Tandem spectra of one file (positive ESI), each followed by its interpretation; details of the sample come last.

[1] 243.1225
79.0547:115 C6H7+;
81.0704:119 C6H9+;
91.0546:157 C7H7+;
93.0703:75 C7H9+;
95.0495:67 C6H7O+;
95.0859:83 C7H11+;
97.0651:143 C6H9O+;
99.0808:71 C6H11O+;
105.0339:53 C7H5O+;
105.0701:109 C8H9+;
107.0857:49 C8H11+;
111.0442:47 C6H7O2+;
113.0598:49 C6H9O2+;
117.0700:151 C9H9+;
119.0856:427 C9H11+;
120.0889:54;
125.0960:49 C8H13O+;
133.1011:249;
135.1168:51 C10H15+;
143.0854:182 C11H11+;
145.1012:49 C11H13+ loss of CH6O5;
147.0803:126 C10H11O+ loss of C2H8O4;
151.1116:62 C10H15O+ loss of C2H4O4;
161.0959:1000 C11H13O+ loss of CH6O4;
162.0992:142;
163.1117:59 C11H15O+ loss of CH4O4;
179.1065:564 C11H15O2+ loss of CH2O2 + H2O;
180.1099:83;
183.1015:83 C10H15O3+ loss of C2H4O2;
183.1375:72;
189.0909:345 C12H13O2+ loss of 3 H2O;
190.0940:66;
198.1850:433;
207.1014:632 C12H15O3+ loss of 2 H2O;
208.1048:112;
225.1116:79 C12H17O4+ loss of H2O
ID: Likely formula C12H18O5 ([M+H]+, ion C12H19O5+). Estimated probability 0.84. Retention time: 2.8 min.

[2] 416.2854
85.0652:12;
86.0969:27;
87.0445:84 C4H7O2+;
89.0602:1000 C4H9O2+;
90.0634:52;
99.0441:15;
101.0601:36;
103.0392:16;
103.0757:118 C5H11O2+;
107.0705:23;
123.0439:13;
131.0703:29;
133.0859:675;
134.0893:60;
145.0858:12;
147.1014:142 C7H15O3+;
148.1045:12;
151.0965:13;
161.1174:11;
167.0700:53 C9H11O3+;
175.0965:13;
177.1119:179 C8H17O4+;
178.1154:13;
181.0493:96 C9H9O4+;
191.1275:71 C9H19O4+;
195.1223:21;
205.1434:11;
221.1378:15;
235.1537:32;
239.1489:27;
253.1648:16;
255.0861:17;
283.1744:46 C12H27O7+;
341.2168:25;
399.2583:133 C18H39O9+ loss of NH3;
400.2624:36
ID: Likely formula C18H38O9 ([M+NH4]+, ion C18H42NO9+). Estimated probability 0.97. Retention time: 2.4 min.
Possible structures for C18H38O9 [M+NH4]+ (probability): CC(O)COC(C)COCCOCCOCCOCCOCCOCCO (in silico): 13% | COCCOCCOCCOCCOCCOCCOCCOCCCO: 5% | COCCOCCOCCOCCOCCOCCOCCOCCOC: 5% | CC(CO)OCC(C)OCCOCCOCCOCCOCCOCCO (in silico): 3% | not listed: 74%

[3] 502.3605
83.0503:33;
85.0659:27;
86.0977:33;
87.0445:74 C4H7O2+;
89.0602:253 C4H9O2+;
93.0711:22;
95.0503:33;
95.0867:22;
99.0455:34;
101.0610:29;
103.0757:1000 C5H11O2+;
104.0801:58;
105.0710:24;
107.0857:37;
109.0662:33;
111.0443:41 C6H7O2+;
111.0807:40;
117.0913:48 C6H13O2+;
123.0818:29;
125.0960:42 C8H13O+;
133.0859:142;
133.1027:26;
135.0818:22;
147.1014:885 C7H15O3+;
148.1066:99;
153.0928:26;
165.0922:22;
167.1086:26;
177.1144:48;
184.0759:23;
203.1138:26;
215.1272:35;
253.1644:56 C11H25O6+;
405.2153:60;
447.3470:39;
485.3395:23
ID: Likely formula C23H48O10 ([M+NH4]+, ion C23H52NO10+). Estimated probability 0.92. Retention time: 3.3 min.
Possible structures for C23H48O10 [M+NH4]+ (probability): CCCCOCCOCCOCCOCCOCCOCCOCCOCCOCCOC: 53% | not listed: 47%

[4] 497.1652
81.0340:32;
85.0289:24;
87.0445:13;
89.0601:44 C4H9O2+;
97.0289:20;
99.0445:12;
103.0403:17;
107.0493:20;
109.0287:27;
111.0443:23;
125.0597:50 C7H9O2+;
127.0390:15;
133.0859:30;
151.0389:1000 C8H7O3+;
152.0421:98;
153.0544:55 C8H9O3+;
169.0493:140 C8H9O4+;
170.0561:15;
181.0498:13;
185.0806:147 C9H13O4+;
186.0841:21;
253.0703:18;
275.0908:38;
295.0807:78 C14H15O7+;
296.0842:13;
313.0912:26;
447.3441:14
ID: Ion formula C23H29O12+; adduct and structure open. Estimated probability 1.00. Retention time: 3.0 min.

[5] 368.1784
85.0651:18;
87.0436:22;
89.0601:99 C4H9O2+;
93.0704:22;
95.0488:16;
95.0858:24;
99.0445:41 C5H7O2+;
101.0602:18;
103.0754:29;
105.0694:15;
107.0855:18;
109.0650:24;
119.0855:18;
123.0426:15;
123.0805:22;
133.0858:64;
136.0501:18;
139.0504:35;
139.0751:19;
141.0902:14;
148.0502:62 C7H6N3O+;
149.0957:18;
153.0902:17;
157.0850:14;
165.0899:19;
173.0802:15;
181.0495:30;
218.1284:406 C12H16N3O+;
219.1319:60;
236.1389:1000 C12H18N3O2+;
237.1423:172;
337.1760:16;
349.2010:29;
351.1785:21;
351.2149:40;
368.1748:34
ID: Likely formula C17H25N3O6 ([M+H]+, ion C17H26N3O6+). Estimated probability 0.90. Retention time: 2.5 min.
Possible structures for C17H25N3O6 [M+H]+ (probability): CCCCCC(O)c1cnc2ccn(C3OC(CO)C(O)C3O)c(=O)n12 (in silico): 15% | not listed: 85%

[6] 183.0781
81.0704:37;
83.0496:13;
93.0703:41;
95.0495:81 C6H7O+ loss of H9O3P;
95.0859:57;
97.0651:43 C6H9O+ loss of H7O3P;
97.1014:17;
98.9845:1000 H4O4P+ loss of C6H12;
99.0443:33;
99.0808:36;
105.0700:17;
107.0857:38;
109.0651:18;
109.1014:44;
111.0808:14;
113.9638:43;
116.9948:22;
119.0857:39;
121.1013:31;
123.0441:93;
123.0805:150;
123.1167:25;
124.0837:18;
125.0597:53;
125.0960:27;
127.0154:464 C2H8O4P+ loss of C4H8;
131.9742:24;
137.0960:42;
139.1115:16;
140.0467:26;
147.0804:26;
155.0466:162 C4H12O4P+ loss of C2H4;
155.0693:33;
159.9688:13;
165.0908:64;
183.0782:28 C6H16O4P+ (precursor)
ID: Best structure, with high confidence: Triethyl phosphate, CCOP(=O)(OCC)OCC (C6H15O4P, [M+H]+). Class: Organic phosphoric acids and derivatives. Estimated probability 0.93. Retention time: 2.8 min.
Possible structures for C6H15O4P [M+H]+ (probability): Triethyl phosphate, CCOP(=O)(OCC)OCC: 93% | not listed: 7%

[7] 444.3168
81.0704:29;
83.0497:24;
85.0653:27;
86.0968:33;
87.0446:74 C4H7O2+;
89.0602:228 C4H9O2+;
93.0703:28;
95.0494:48 C6H7O+;
95.0859:34;
97.0652:37;
99.0445:55 C5H7O2+;
101.0599:36;
103.0757:1000 C5H11O2+;
104.0788:62;
107.0857:30;
109.0651:34;
109.1015:26;
111.0808:26;
117.0910:45 C6H13O2+;
121.1013:24;
123.0806:44 C8H11O+;
125.0963:41 C8H13O+;
127.0753:37;
133.0858:139;
135.0800:27;
137.0597:28;
147.1014:919 C7H15O3+;
148.1048:74;
149.0959:24;
153.0907:30;
161.0962:23;
167.0699:27;
177.1117:42 C8H17O4+;
183.1015:29;
253.1644:58 C11H25O6+;
427.2885:37
ID: Likely formula C20H42O9 ([M+NH4]+, ion C20H46NO9+). Estimated probability 0.91. Retention time: 3.0 min.
Possible structures for C20H42O9 [M+NH4]+ (probability): COCCOCCOCCOCCOCCOCCOCCOCCOC(C)C: 10% | CCCOCCOCCOCCOCCOCCOCCOCCOCCOC: 4% | not listed: 86%

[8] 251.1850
79.0547:12;
81.0704:88 C6H9+;
83.0860:17;
85.0653:74 C5H9O+;
93.0703:15;
95.0495:16;
95.0859:17;
97.0651:19;
99.0445:21;
99.0808:168 C6H11O+;
100.0842:14;
101.0964:26;
105.0703:17;
107.0858:18;
109.0650:17;
113.0597:12;
115.0755:59 C6H11O2+;
117.0912:1000 C6H13O2+;
118.0945:80;
119.0858:21;
123.0804:18;
135.0803:14;
135.1016:36;
145.1012:13;
157.1221:42 C9H17O2+ loss of C3H10O3;
173.0964:13;
175.1116:12;
175.1327:181 C9H19O3+ loss of C3H8O2;
176.1364:22;
193.1432:16;
211.0750:18;
233.1172:20;
233.1747:25;
235.0745:15;
235.1317:13;
251.1850:190 C12H27O5+ (precursor)
ID: Likely formula C12H26O5 ([M+H]+, ion C12H27O5+). Estimated probability 0.96. Retention time: 2.4 min.

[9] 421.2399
86.0975:6;
89.0610:5;
95.0495:8 C6H7O+;
99.0454:6;
107.0504:5;
109.0651:7 C7H9O+;
123.0439:7 C7H7O2+;
131.0491:7 C9H7O+;
133.0663:5;
137.0598:9 C8H9O2+;
151.0770:6;
161.0598:10 C10H9O2+;
163.0750:23 C10H11O2+;
165.0926:6;
167.0700:122 C9H11O3+;
175.0752:7 C11H11O2+;
179.0724:5;
181.0495:9 C9H9O4+;
181.0855:11 C10H13O3+;
193.0856:26 C11H13O3+;
207.1040:5;
233.1166:7;
249.1117:11;
290.1604:37;
291.1678:5;
405.1956:7;
421.2401:1000 C18H38NaO9+ (precursor)
ID: Likely formula C18H38O9 ([M+Na]+, ion C18H38NaO9+). Another ion of the same compound would help confirm this. Estimated probability 0.92. Retention time: 2.4 min.

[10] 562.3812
83.0500:10;
86.0978:22;
87.0445:157 C4H7O2+;
89.0602:1000 C4H9O2+;
90.0643:39;
95.0505:21;
101.0603:56 C5H9O2+;
103.0757:96 C5H11O2+;
107.0706:32;
109.0665:18;
117.0925:41;
127.0766:18;
129.0929:20;
131.0703:54 C6H11O3+;
133.0859:697;
134.0893:50;
147.1015:113 C7H15O3+;
155.0719:26;
175.0990:30;
177.1119:182 C8H17O4+;
178.1174:18;
181.0492:38;
191.1303:57;
221.1412:26;
235.1571:19;
239.1523:20;
371.2332:25;
447.3477:36;
545.3529:29
ID: Likely formula C25H52O12 ([M+NH4]+, ion C25H56NO12+). Estimated probability 0.97. Retention time: 2.9 min.
Possible structures for C25H52O12 [M+NH4]+ (probability): CC(C)OCCOCCOCCOCCOCCOCCOCCOCCOCCOCCOCCO: 6% | CCOCCOCCOCCOCCOCCOCCOCCOCCOCCOCCOCCOC: 5% | CC(COCCOCCOCCOCCOCCO)OCC(C)OCC(C)OCCOCCOCCO (in silico): 4% | not listed: 85%

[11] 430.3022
83.0496:16;
85.0654:18;
86.0968:23;
87.0445:129 C4H7O2+;
89.0601:1000 C4H9O2+;
90.0635:49;
95.0496:21;
99.0444:32;
101.0600:54 C5H9O2+;
103.0757:177 C5H11O2+;
107.0706:26;
107.0858:16;
109.0648:17;
117.0911:36;
123.0439:16;
127.0755:16;
131.0702:37;
133.0859:742;
134.0893:44;
145.0859:16;
147.1014:169 C7H15O3+;
161.1168:25;
165.0903:16;
175.0961:19;
177.1119:138 C8H17O4+;
183.1010:16;
191.1276:68 C9H19O4+;
195.1221:18;
205.1432:28;
216.1228:24;
221.1373:33;
239.1489:49 C10H23O6+;
297.1875:19;
413.2736:89 C19H41O9+ loss of NH3;
414.2787:23;
415.2511:20
ID: Likely formula C19H40O9 ([M+NH4]+, ion C19H44NO9+). Estimated probability 0.96. Retention time: 2.7 min.

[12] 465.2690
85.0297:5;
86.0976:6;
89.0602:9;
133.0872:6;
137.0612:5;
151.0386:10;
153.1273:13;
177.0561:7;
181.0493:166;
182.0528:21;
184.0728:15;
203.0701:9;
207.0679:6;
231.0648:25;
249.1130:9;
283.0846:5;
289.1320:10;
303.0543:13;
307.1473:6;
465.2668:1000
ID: No annotation. Retention time: 2.5 min.

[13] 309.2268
75.0446:15;
79.0547:22;
81.0704:262 C6H9+;
82.0737:21;
83.0860:81 C6H11+;
85.0653:252 C5H9O+;
86.0685:16;
87.0445:62 C4H7O2+;
87.0809:27;
97.0652:46 C6H9O+;
99.0808:1000 C6H11O+;
100.0840:79;
101.0600:22;
113.0600:19;
115.0755:49 C6H11O2+;
117.0911:115 C6H13O2+;
118.0948:10;
127.1118:24;
141.1272:15;
143.1065:175 C8H15O2+;
144.1097:20;
145.1221:20;
155.1064:53 C9H15O2+;
157.1222:285 C9H17O2+;
158.1255:34;
175.1327:97 C9H19O3+;
193.1432:13;
215.1637:44 C12H23O3+ loss of C3H10O3;
233.1744:91 C12H25O4+ loss of C3H8O2;
234.1777:13;
251.1847:17;
291.2162:21;
309.2265:135 C15H33O6+ (precursor)
ID: Ion formula C15H33O6+; adduct and structure open. Estimated probability 1.00. Retention time: 3.0 min.

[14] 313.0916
81.0339:44 C5H5O+;
81.0704:54 C6H9+;
85.0289:52 C4H5O2+;
85.0660:23;
93.0702:36;
95.0495:35;
95.0859:68 C7H11+;
97.0652:36;
97.1016:27;
99.0443:38;
99.0919:71;
107.0857:42 C8H11+;
109.0285:29;
109.0649:53 C7H9O+;
109.1024:23;
111.0442:45 C6H7O2+;
111.0807:35;
119.0856:24;
121.1011:23;
123.0804:33;
125.0598:83 C7H9O2+;
125.0961:59 C8H13O+;
133.1010:29;
135.0820:23;
149.0596:26;
151.0388:1000 C8H7O3+;
152.0422:102;
153.0906:28;
169.0494:84 C8H9O4+;
189.1143:39;
225.0904:36;
237.0904:48;
254.2113:61;
267.1699:110;
268.1740:24;
295.0855:40
ID: Ion formula C14H17O8+; adduct and structure open. Estimated probability 0.98. Retention time: 3.2 min.

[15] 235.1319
79.0548:99 C6H7+;
81.0703:124 C6H9+;
91.0546:191 C7H7+;
93.0703:138 C7H9+;
95.0495:236 C6H7O+;
95.0859:113 C7H11+;
105.0701:180 C8H9+;
107.0858:100 C8H11+;
117.0699:114 C9H9+;
119.0855:103 C9H11+;
121.0649:176 C8H9O+;
129.0699:131 C10H9+;
131.0857:74 C10H11+;
133.0648:80 C9H9O+;
133.1013:112;
135.0803:155 C9H11O+;
145.0646:194 C10H9O+ loss of C4H10O2;
145.1010:70 C11H13+ loss of C3H6O3;
147.1166:136 C11H15+ loss of C3H4O3;
151.0750:75 C9H11O2+ loss of C5H8O;
157.1010:110 C12H13+ loss of C2H6O3;
161.1321:145 C12H17+ loss of C2H2O3;
171.1166:396 C13H15+ loss of CH2O2 + H2O;
173.0596:222 C11H9O2+ loss of C3H10O;
175.1117:172 C12H15O+ loss of C2H4O2;
176.1092:181;
189.1271:667 C13H17O+ loss of CH2O2;
190.0623:79;
190.1310:117;
199.1114:191 C14H15O+ loss of 2 H2O;
205.0853:77 C12H13O3+ loss of C2H6;
207.1377:129 C13H19O2+ loss of CO;
217.0882:176;
217.1220:711 C14H17O2+ loss of H2O;
218.1256:129;
235.1324:1000 C14H19O3+ (precursor)
ID: Ion formula C14H19O3+; adduct and structure open. Estimated probability 1.00. Retention time: 3.3 min.

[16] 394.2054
83.0496:65 C5H7O+;
83.0860:273 C6H11+;
85.0654:55 C5H9O+;
89.0602:153 C4H9O2+;
93.0703:72 C7H9+;
95.0496:62 C6H7O+;
95.0860:74 C7H11+;
99.0443:99 C5H7O2+;
101.0600:143 C5H9O2+;
107.0857:90 C8H11+;
109.0649:63 C7H9O+;
111.0443:239 C6H7O2+;
111.0806:208 C7H11O+;
121.0647:55 C8H9O+;
123.0806:89 C8H11O+;
125.0961:185 C8H13O+;
129.0547:165 C6H9O3+;
129.0909:53 C7H13O2+;
133.0858:92;
139.0751:72 C8H11O2+;
147.0654:66 C6H11O4+;
149.0958:62 C10H13O+;
153.0911:58 C9H13O2+;
157.0859:214 C8H13O3+;
175.0963:504 C8H15O4+;
176.1003:56;
185.0806:244 C9H13O4+;
203.0910:481 C9H15O5+;
204.0943:60;
213.1118:990 C11H17O4+;
214.1151:161;
231.1222:1000 C11H19O5+;
232.1258:141;
248.1389:138;
359.1696:606 C17H27O8+ loss of H2O + NH3;
360.1734:159
ID: Likely formula C17H28O9 ([M+NH4]+, ion C17H32NO9+). Estimated probability 0.98. Retention time: 3.1 min.

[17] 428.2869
80.0557:42;
81.0704:44 C6H9+;
85.0653:48 C5H9O+;
87.0446:99 C4H7O2+;
89.0601:272 C4H9O2+;
93.0702:38;
95.0495:45 C6H7O+;
95.0859:47 C7H11+;
97.0651:47 C6H9O+;
99.0444:94 C5H7O2+;
101.0600:174 C5H9O2+;
103.0393:1000 C4H7O3+;
103.0755:93 C5H11O2+;
104.0437:57;
107.0857:46 C8H11+;
109.0651:56 C7H9O+;
111.0818:40;
117.0548:692 C5H9O3+;
117.0912:51 C6H13O2+;
118.0582:43;
123.0806:64 C8H11O+;
125.0961:76 C8H13O+;
127.0754:41 C7H11O2+;
131.0703:38;
133.0859:185;
135.0804:46 C9H11O+;
141.0911:41 C8H13O2+;
149.0959:40;
153.0907:41 C9H13O2+;
161.0827:151;
167.1065:37;
177.1142:50;
183.1015:46 C10H15O3+;
219.1255:52;
349.2011:37;
411.2599:45 C19H39O9+ loss of NH3
ID: Likely formula C19H38O9 ([M+NH4]+, ion C19H42NO9+). Class: Carboxylic acids and derivatives. Estimated probability 0.90. Retention time: 3.2 min.

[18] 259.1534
79.0548:88 C6H7+;
81.0704:294 C6H9+;
83.0497:75 C5H7O+;
83.0860:64 C6H11+;
91.0545:42 C7H7+;
93.0703:209 C7H9+;
95.0495:60;
95.0859:154 C7H11+;
97.0651:141 C6H9O+;
97.1015:206 C7H13+;
99.0453:50;
101.0602:46;
107.0857:118 C8H11+;
109.0660:42;
109.1015:44;
111.0806:46 C7H11O+;
111.1171:89 C8H15+;
119.0855:50 C9H11+;
121.1013:554 C9H13+;
122.1046:48;
123.0805:55 C8H11O+;
123.1168:47;
125.0960:106 C8H13O+;
131.0854:60 C10H11+;
135.0821:42;
139.1116:655 C9H15O+;
140.1151:67;
149.0958:117 C10H13O+;
174.0930:94;
185.1171:89 C10H17O3+ loss of C3H6O2;
203.1276:713 C10H19O4+ loss of C3H4O;
204.1339:101;
215.1273:288;
223.1465:61;
241.1470:53;
259.1534:1000 C13H23O5+ (precursor)
ID: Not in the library, but it fragments like 10-Methoxy-10-oxodecanoic acid (COC(=O)CCCCCCCCC(=O)O) offset by +42.0106 = +C2H2O. (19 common, 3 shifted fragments) That gives C13H22O5 ([M+H]+). Treat the relationship as a lead only. Retention time: 3.0 min.

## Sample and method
Source given for the study: environmental samples
Acquired on: Q Exactive
Preparation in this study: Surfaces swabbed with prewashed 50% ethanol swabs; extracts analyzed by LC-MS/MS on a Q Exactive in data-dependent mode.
Run details: setting: roommates apartment; material: surface swab; extract: 50% ethanol swab
Data set: MS Human Habitat Group 4
Tags: Room, floor, furniture, environment
Repository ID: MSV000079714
